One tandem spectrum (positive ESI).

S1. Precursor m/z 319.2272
data = {93.0699: (27, "C7H9+"), 95.0861: (20, "C7H11+"), 105.0707: (45, "C8H9+"), 107.0859: (53, "C8H11+"), 109.1016: (35, "C8H13+"), 119.0864: (53, "C9H11+"), 121.1015: 45, 123.1173: 37, 131.0862: (27, "C10H11+"), 133.1017: 92, 135.1175: 58, 137.1331: (39, "C10H17+"), 145.1018: (35, "C11H13+"), 147.1174: (53, "C11H15+"), 149.1330: (39, "C11H17+"), 153.0918: (28, "C9H13O2+"), 159.1175: (32, "C12H15+"), 161.1324: (30, "C12H17+"), 165.0918: (20, "C10H13O2+"), 171.1176: (17, "C13H15+"), 173.1332: (20, "C13H17+"), 175.1485: (17, "C13H19+"), 177.0905: 31, 189.0922: (18, "C12H13O2+"), 189.1645: (100, "C14H21+"), 191.1072: (44, "C12H15O2+"), 203.1082: (21, "C13H15O2+"), 205.1232: (69, "C13H17O2+"), 215.1792: (35, "C16H23+"), 217.1238: (44, "C14H17O2+"), 219.1389: (56, "C14H19O2+"), 231.1383: (41, "C15H19O2+ (C5H12O lost)"), 233.1534: (23, "C15H21O2+ (C5H10O lost)"), 245.1539: (39, "C16H21O2+ (C4H10O lost)"), 301.2162: (82, "C20H29O2+ (H2O lost)"), 302.2189: 18}
Best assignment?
Composition C20H31O3+; not identified further. Confidence 1.00. Eluted at 6.5 min.
Structure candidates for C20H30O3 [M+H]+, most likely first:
- 7% hedychilactone A, C=C1C(O)CC2C(C)(C)CCCC2(C)C1CC=C1CCOC1=O
- 6% C=C1CCC2C(C)(C)C(O)CCC2(C)C1CC=C1CCOC1=O
- 4% C=C1CC(O)C2C(C)(C)CCCC2(C)C1CC=C1CCOC1=O
- 83% something else

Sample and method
Source given for the study: food metagenome
Instrument: maXis
Extract: ethanol-water (19:1)
Setting: solid material, frozen
Method: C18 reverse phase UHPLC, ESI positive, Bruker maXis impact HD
Food category: food_source_plant
Material: Cardamom_dried
Data set: GFOP - Food - Beverage - Data set 1
Accession: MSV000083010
